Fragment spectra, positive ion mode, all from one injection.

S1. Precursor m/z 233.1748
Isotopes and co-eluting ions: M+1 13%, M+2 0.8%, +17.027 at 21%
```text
57.034: 100 [C3H5O+ (C9H20O3 lost)]
59.049: 26 [C3H7O+ (C9H18O3 lost)]
76.101: 5
91.964: 7
131.924: 5
134.841: 6
176.860: 6
```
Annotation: Ion formula C12H25O4+; adduct and structure open. Estimated probability 0.91. RT = 289 s CE 35.
Candidates, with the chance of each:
- Tetrapropylene glycol, CC(O)COC(C)COC(C)COC(C)CO as [M+H-H2O]+ 7%
- CC=COC(C)COCC(C)OCC(C)O as [M+H]+ (in silico) 4%
- 3-[3-(3-prop-2-enoxypropoxy)propoxy]propan-1-ol, C=CCOCCCOCCCOCCCO as [M+H]+ 3%
- none of these 86%

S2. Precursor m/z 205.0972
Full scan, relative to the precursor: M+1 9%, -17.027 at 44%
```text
91.055: 6 [C7H7+ (C4H6N2O2 lost)]
93.016: 3
115.055: 7 [C9H7+ (C2H6N2O2 lost)]
117.058: 4
117.070: 3 [C9H9+ (C2H4N2O2 lost)]
118.066: 68 [C8H8N+ (C3H5NO2 lost)]
130.066: 5 [C9H8N+ indolylmethyl (quinolinium)]
132.081: 12 [C9H10N+ (C2H3NO2 lost)]
142.066: 9 [C10H8N+ (CH5NO2 lost)]
143.073: 12 [C10H9N+•]
144.081: 19 [C10H10N+ (CH3NO2 lost)]
146.061: 100 [C9H8NO+ (C2H5NO lost)]
149.031: 3
159.092: 7 [C10H11N2+ tryptophan immonium]
170.060: 6 [C11H8NO+ (H2O + NH3 lost)]
188.071: 85 [C11H10NO2+ (NH3 lost)]
```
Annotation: Level 2: Tryptophan | C11H12N2O2 | [M+H]+ | c12ccccc1[nH]cc2CC(N)C(=O)O. (Organoheterocyclic compounds > Indoles and derivatives). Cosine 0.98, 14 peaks. RT = 289 s CE 35.

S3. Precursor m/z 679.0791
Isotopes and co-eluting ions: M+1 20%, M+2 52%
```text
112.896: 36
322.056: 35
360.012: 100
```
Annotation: No annotation. RT = 294 s CE 35.

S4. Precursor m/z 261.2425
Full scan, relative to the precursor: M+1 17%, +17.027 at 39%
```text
57.070: 38 [C4H9+]
59.050: 100 [C3H7O+]
64.007: 5
71.086: 28 [C5H11+ (C10H22O3 lost)]
81.995: 4
85.101: 15 [C6H13+ (C9H20O3 lost)]
97.863: 4
103.076: 32 [C5H11O2+ (C10H22O lost)]
136.172: 4
179.780: 4
179.796: 4
```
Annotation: Ion C15H33O3+, likely [M+H]+ of C15H32O3; structure open. Likely class: Organooxygen compounds. Estimated probability 0.96. RT = 292 s CE 35.
Candidates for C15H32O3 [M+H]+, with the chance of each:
- 1-[2-(2-methoxyethoxy)ethoxy]decane, CCCCCCCCCCOCCOCCOC 45%
- none of these 55%

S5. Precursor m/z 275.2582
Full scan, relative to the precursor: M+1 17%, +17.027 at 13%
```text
57.034: 3
57.070: 51 [C4H9+]
59.050: 100 [C3H7O+]
71.086: 45 [C5H11+]
85.102: 31 [C6H13+ (C10H22O3 lost)]
117.091: 3
```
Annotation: Ion C16H35O3+, likely [M+H]+ of C16H34O3; structure open. Estimated probability 0.99. RT = 294 s CE 35.
Candidates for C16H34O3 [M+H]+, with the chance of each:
- 1-(1-decoxypropan-2-yloxy)propan-2-ol, CCCCCCCCCCOCC(C)OCC(C)O 11%
- CC(C)CCCC(C)CCOCC(C)OCC(C)O (in silico) 8%
- none of these 81%

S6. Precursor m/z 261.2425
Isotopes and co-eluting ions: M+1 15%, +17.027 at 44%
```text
57.070: 33 [C4H9+]
59.050: 100 [C3H7O+]
60.024: 4
71.086: 29 [C5H11+ (C10H22O3 lost)]
85.101: 18 [C6H13+ (C9H20O3 lost)]
95.097: 4
100.917: 4
103.076: 39 [C5H11O2+ (C10H22O lost)]
112.896: 7
150.934: 4
```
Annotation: Ion C15H33O3+, likely [M+H]+ of C15H32O3; structure open. Likely class: Organooxygen compounds. Estimated probability 0.97. RT = 287 s CE 35.
Candidates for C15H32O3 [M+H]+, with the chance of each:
- 1-[2-(2-methoxyethoxy)ethoxy]decane, CCCCCCCCCCOCCOCCOC 45%
- none of these 55%

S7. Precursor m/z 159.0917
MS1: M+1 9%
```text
73.934: 9
115.055: 24 [C9H7+ (CH4N2 lost)]
117.058: 41 [C8H7N+•]
130.066: 50 [C9H8N+ (CH3N lost)]
132.081: 100 [C9H10N+ (HCN lost)]
142.065: 11 [C10H8N+ (NH3 lost)]
147.914: 8
159.093: 65 [C10H11N2+ precursor]
```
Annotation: Ion C10H11N2+, likely [M+H]+ of C10H10N2; structure open. Estimated probability 0.80. RT = 291 s CE 35.
Candidates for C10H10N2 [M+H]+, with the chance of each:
- 1,2,3,4-tetrahydropyrrolo[2,3-b]indole, c1ccc2c3c([nH]c2c1)NCC3 15%
- none of these 85%

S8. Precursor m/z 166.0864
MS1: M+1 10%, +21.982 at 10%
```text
91.055: 3 [C7H7+ (C2H5NO2 lost)]
93.070: 5 [C7H9+ (C2H3NO2 lost)]
103.055: 25 [C8H7+ (CH5NO2 lost)]
120.081: 100 [C8H10N+ (CH2O2 lost)]
```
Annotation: Level 2: Phenylalanine | C9H11NO2 | [M+H]+ | NC(Cc1ccccc1)C(=O)O. (Carboxylic acids and derivatives). RT = 287 s CE 35.

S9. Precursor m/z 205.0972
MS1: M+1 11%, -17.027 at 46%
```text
91.054: 7 [C7H7+ (C4H6N2O2 lost)]
100.992: 7
115.055: 10 [C9H7+ (C2H6N2O2 lost)]
118.066: 59 [C8H8N+ (C3H5NO2 lost)]
132.081: 17 [C9H10N+ (C2H3NO2 lost)]
143.074: 8
144.081: 21 [C10H10N+ (CH3NO2 lost)]
146.061: 88 [C9H8NO+ (C2H5NO lost)]
170.061: 13 [C11H8NO+ (H2O + NH3 lost)]
188.071: 100 [C11H10NO2+ (NH3 lost)]
```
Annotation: C11H12N2O2, seen as [M+H]+. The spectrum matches Tryptophan, NC(Cc1c[nH]c2ccccc12)C(=O)O (MSI level 2). A positional isomer or stereoisomer could give the same spectrum. Class: Indoles and derivatives. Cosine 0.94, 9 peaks. RT = 294 s CE 35.

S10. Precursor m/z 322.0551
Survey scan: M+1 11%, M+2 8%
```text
89.060: 4 [C4H9O2+]
190.013: 26 [C5H5KN5O+ (C5H8O4 lost)]
322.056: 100 [C10H13KN5O5+ precursor]
```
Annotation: Ion C10H13KN5O5+, likely [M+K]+ of C10H13N5O5; structure open. Another ion of the same compound would help confirm this. Estimated probability 0.91. RT = 288 s CE 35.

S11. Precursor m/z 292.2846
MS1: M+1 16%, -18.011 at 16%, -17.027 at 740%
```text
57.034: 3
57.070: 57 [C4H9+]
59.050: 100 [C3H7O+]
69.070: 4 [C5H9+]
71.086: 56 [C5H11+]
85.102: 51 [C6H13+]
117.092: 16 [C6H13O2+ (C10H25NO lost)]
135.102: 7 [C6H15O3+ (C10H23N lost)]
```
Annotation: Ion C16H38NO3+, likely [M+NH4]+ of C16H34O3; structure open. Estimated probability 0.95. RT = 289 s CE 35.

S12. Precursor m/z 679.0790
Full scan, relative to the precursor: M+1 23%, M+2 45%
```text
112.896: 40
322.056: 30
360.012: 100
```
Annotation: No confident match or formula. RT = 290 s CE 35.

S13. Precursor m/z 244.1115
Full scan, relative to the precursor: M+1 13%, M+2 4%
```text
58.995: 4 [C2H3S+ (C8H15N3O2 lost)]
72.081: 4 [C4H10N+ (C6H8N2O2S lost)]
86.990: 3
99.092: 100 [C5H11N2+ (C5H7NO2S lost)]
100.022: 23 [C4H6NS+ (C6H12N2O2 lost)]
102.038: 8 [C4H8NS+ (C6H10N2O2 lost)]
105.001: 7 [C3H5O2S+ (C7H13N3 lost)]
146.028: 44 [C5H8NO2S+ (C5H10N2 lost)]
200.122: 9 [C9H18N3S+ (CO2 lost)]
244.112: 66 [C10H18N3O2S+ precursor]
```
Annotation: Best ion formula, uncertain: C10H18N3O2S+. Estimated probability 0.81. RT = 292 s CE 35.

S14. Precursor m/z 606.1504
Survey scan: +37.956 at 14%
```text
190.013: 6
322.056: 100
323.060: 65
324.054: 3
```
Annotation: Unassigned. RT = 293 s CE 35.

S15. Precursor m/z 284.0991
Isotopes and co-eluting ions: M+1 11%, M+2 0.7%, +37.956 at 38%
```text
135.031: 4 [C5H3N4O+ (C5H11NO4 lost)]
152.057: 100 [C5H6N5O+ (C5H8O4 lost)]
153.041: 6 [C5H5N4O2+ (C5H9NO3 lost)]
```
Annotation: Ion C10H14N5O5+, likely [M+H]+ of C10H13N5O5; structure open. Likely class: Purine nucleosides. Estimated probability 1.00. RT = 288 s CE 35.
Candidates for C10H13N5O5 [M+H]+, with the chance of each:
- Guanosine, Nc1nc2c(ncn2C2OC(CO)C(O)C2O)c(=O)[nH]1 43%
- none of these 57%

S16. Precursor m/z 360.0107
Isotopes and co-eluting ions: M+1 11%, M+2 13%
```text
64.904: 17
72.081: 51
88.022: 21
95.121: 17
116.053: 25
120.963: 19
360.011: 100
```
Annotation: No confident match or formula. RT = 286 s CE 35.

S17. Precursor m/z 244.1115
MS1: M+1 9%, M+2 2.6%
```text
58.995: 4 [C2H3S+ (C8H15N3O2 lost)]
72.081: 4 [C4H10N+ (C6H8N2O2S lost)]
86.990: 4
99.092: 100 [C5H11N2+ (C5H7NO2S lost)]
100.022: 21 [C4H6NS+ (C6H12N2O2 lost)]
102.038: 7 [C4H8NS+ (C6H10N2O2 lost)]
105.001: 5 [C3H5O2S+ (C7H13N3 lost)]
146.028: 46 [C5H8NO2S+ (C5H10N2 lost)]
200.122: 8 [C9H18N3S+ (CO2 lost)]
244.112: 70 [C10H18N3O2S+ precursor]
```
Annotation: Best ion formula, uncertain: C10H18N3O2S+. Estimated probability 0.81. RT = 287 s CE 35.

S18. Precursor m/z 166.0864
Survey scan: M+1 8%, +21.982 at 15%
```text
93.070: 5 [C7H9+ (C2H3NO2 lost)]
103.055: 29 [C8H7+ (CH5NO2 lost)]
120.081: 100 [C8H10N+ phenylalanine immonium]
```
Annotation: C9H11NO2, seen as [M+H]+. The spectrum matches Phenylalanine, NC(Cc1ccccc1)C(=O)O (MSI level 2). A positional isomer or stereoisomer could give the same spectrum. (Organic acids and derivatives > Carboxylic acids and derivatives). RT = 292 s CE 35.

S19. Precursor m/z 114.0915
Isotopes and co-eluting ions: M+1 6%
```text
55.018: 2 [C3H3O+ (C3H9N lost)]
55.055: 5 [C4H7+ (C2H5NO lost)]
67.055: 1 [C5H7+ (CH5NO lost)]
68.050: 2 [C4H6N+ (C2H6O lost)]
69.070: 13 [C5H9+ (CH3NO lost)]
72.081: 1 [C4H10N+ (C2H2O lost)]
79.055: 13 [C6H7+ (H2O + NH3 lost)]
95.049: 2
96.081: 9 [C6H10N+ (H2O lost)]
97.065: 2 [C6H9O+ (NH3 lost)]
114.092: 100 [C6H12NO+ precursor]
```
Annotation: Ion formula C6H12NO+; adduct and structure open. Estimated probability 1.00. RT = 292 s CE 35.

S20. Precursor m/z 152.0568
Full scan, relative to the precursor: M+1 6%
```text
55.029: 2
80.025: 2
82.040: 3
83.024: 1
93.009: 1
107.036: 3
109.051: 4 [C4H5N4+ (HNCO lost)]
110.035: 20 [C4H4N3O+ (CH2N2 lost)]
128.046: 12
134.047: 2 [C5H4N5+ (H2O lost)]
135.031: 17 [C5H3N4O+ (NH3 lost)]
136.015: 2
152.057: 100 [C5H6N5O+ precursor]
```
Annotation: C5H5N5O, seen as [M+H]+. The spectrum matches guanine, Nc1nc2nc[nH]c2c(=O)[nH]1 (MSI level 2). Compound class: Organoheterocyclic compounds > Imidazopyrimidines. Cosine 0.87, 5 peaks. May be an in-source fragment of S15. RT = 286 s CE 35.

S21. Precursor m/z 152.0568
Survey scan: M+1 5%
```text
55.029: 3
80.025: 2
82.040: 3
93.009: 1
107.036: 3
109.051: 3 [C4H5N4+ (HNCO lost)]
110.035: 20 [C4H4N3O+ (CH2N2 lost)]
128.046: 12
134.047: 2 [C5H4N5+ (H2O lost)]
135.031: 16 [C5H3N4O+ (NH3 lost)]
136.015: 2
152.057: 100 [C5H6N5O+ precursor]
```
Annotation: [M+H]+, C5H5N5O, n1c(N)[nH]c(=O)c2[nH]cnc12, guanine [level 2]. Class: Organoheterocyclic compounds > Imidazopyrimidines. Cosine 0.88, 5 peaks. Possibly an in-source product of S15. RT = 292 s CE 35.

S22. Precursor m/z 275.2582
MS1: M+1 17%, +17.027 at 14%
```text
57.070: 45 [C4H9+]
59.050: 100 [C3H7O+]
69.070: 4 [C5H9+]
71.086: 40 [C5H11+]
85.102: 32 [C6H13+ (C10H22O3 lost)]
117.091: 4 [C6H13O2+ (C10H22O lost)]
```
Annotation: Ion C16H35O3+, likely [M+H]+ of C16H34O3; structure open. Estimated probability 0.99. RT = 289 s CE 35.
Candidates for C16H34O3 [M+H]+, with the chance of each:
- 1-(1-decoxypropan-2-yloxy)propan-2-ol, CCCCCCCCCCOCC(C)OCC(C)O 11%
- CC(C)CCCC(C)CCOCC(C)OCC(C)O (in silico) 8%
- none of these 81%

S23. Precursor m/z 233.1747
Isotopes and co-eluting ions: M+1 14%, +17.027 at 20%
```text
51.068: 5
53.988: 6
57.034: 100 [C3H5O+ (C9H20O3 lost)]
59.050: 33 [C3H7O+ (C9H18O3 lost)]
123.112: 5
160.000: 5
209.265: 5
```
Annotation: Ion formula C12H25O4+; adduct and structure open. Estimated probability 0.93. RT = 294 s CE 35.
Candidates, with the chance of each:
- Tetrapropylene glycol, CC(O)COC(C)COC(C)COC(C)CO as [M+H-H2O]+ 7%
- 3-[3-(3-prop-2-enoxypropoxy)propoxy]propan-1-ol, C=CCOCCCOCCCOCCCO as [M+H]+ 5%
- CC=COC(C)COCC(C)OCC(C)O as [M+H]+ (in silico) 4%
- none of these 84%

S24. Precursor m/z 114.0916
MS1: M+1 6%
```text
53.010: 1
55.018: 2 [C3H3O+ (C3H9N lost)]
55.055: 5 [C4H7+ (C2H5NO lost)]
67.054: 3 [C5H7+ (CH5NO lost)]
68.050: 1 [C4H6N+ (C2H6O lost)]
69.070: 11 [C5H9+ (CH3NO lost)]
72.081: 1 [C4H10N+ (C2H2O lost)]
77.039: 1
79.055: 12 [C6H7+ (H2O + NH3 lost)]
86.097: 1 [C5H12N+ (CO lost)]
96.081: 8 [C6H10N+ (H2O lost)]
97.065: 2 [C6H9O+ (NH3 lost)]
114.092: 100 [C6H12NO+ precursor]
```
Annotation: Ion formula C6H12NO+; adduct and structure open. Estimated probability 1.00. RT = 287 s CE 35.

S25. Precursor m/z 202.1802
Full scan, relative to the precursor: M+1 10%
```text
50.023: 9
62.060: 43 [C2H8NO+ (C9H16O lost)]
84.081: 13 [C5H10N+ tetrahydropyridinium (piperidine type)]
85.065: 13 [C5H9O+ (C6H15NO lost)]
102.092: 100 [C5H12NO+ (C6H12O lost)]
123.117: 11 [C9H15+ (C2H9NO2 lost)]
141.087: 8
178.974: 9
202.181: 68 [C11H24NO2+ precursor]
```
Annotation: 4-Hydroxy-1-(2-hydroxyethyl)-2,2,6,6-tetramethylpiperidine, C11H23NO2, [M+H]+, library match (level 2). SMILES CC1(C)CC(O)CC(C)(C)N1CCO Isomers are not excluded. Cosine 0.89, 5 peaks. RT = 288 s CE 35.

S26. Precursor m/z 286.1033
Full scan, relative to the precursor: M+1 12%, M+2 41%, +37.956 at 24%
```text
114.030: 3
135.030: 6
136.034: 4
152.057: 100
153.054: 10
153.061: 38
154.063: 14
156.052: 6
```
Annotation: Unknown. RT = 291 s CE 35.

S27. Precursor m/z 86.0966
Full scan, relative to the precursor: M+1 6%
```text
56.050: 38 [C3H6N+ (C2H6 lost)]
69.070: 46 [C5H9+ (NH3 lost)]
86.097: 100 [C5H12N+ precursor]
```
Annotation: Ion formula C5H12N+; adduct and structure open. Possibly formed in the source. Estimated probability 1.00. RT = 292 s CE 35.

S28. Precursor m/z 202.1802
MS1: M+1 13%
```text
54.010: 5
57.041: 5
62.060: 44 [C2H8NO+ (C9H16O lost)]
67.998: 6
81.070: 7 [C6H9+ (C5H15NO2 lost)]
84.081: 9 [C5H10N+ tetrahydropyridinium (piperidine type)]
85.065: 11 [C5H9O+ (C6H15NO lost)]
99.026: 5
102.092: 100 [C5H12NO+ (C6H12O lost)]
202.181: 96 [C11H24NO2+ precursor]
```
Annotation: 4-Hydroxy-1-(2-hydroxyethyl)-2,2,6,6-tetramethylpiperidine, C11H23NO2, [M+H]+, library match (level 2). SMILES CC1(C)CC(O)CC(C)(C)N1CCO. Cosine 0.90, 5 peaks. RT = 293 s CE 35.

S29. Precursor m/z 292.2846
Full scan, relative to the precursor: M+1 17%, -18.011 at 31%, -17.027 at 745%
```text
57.034: 4
57.070: 52 [C4H9+]
59.050: 100 [C3H7O+]
71.086: 50 [C5H11+]
83.086: 4 [C6H11+]
85.102: 43 [C6H13+]
117.092: 15 [C6H13O2+ (C10H25NO lost)]
135.102: 9 [C6H15O3+ (C10H23N lost)]
145.927: 3
```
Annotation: Ion C16H38NO3+, likely [M+NH4]+ of C16H34O3; structure open. Estimated probability 0.95. RT = 294 s CE 35.

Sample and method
Source: Vibrio cholerae
Instrument: Thermo Fusion Orbitrap
Strain: N16961 background
Method: hilic pos
Material: bacterial cells
Run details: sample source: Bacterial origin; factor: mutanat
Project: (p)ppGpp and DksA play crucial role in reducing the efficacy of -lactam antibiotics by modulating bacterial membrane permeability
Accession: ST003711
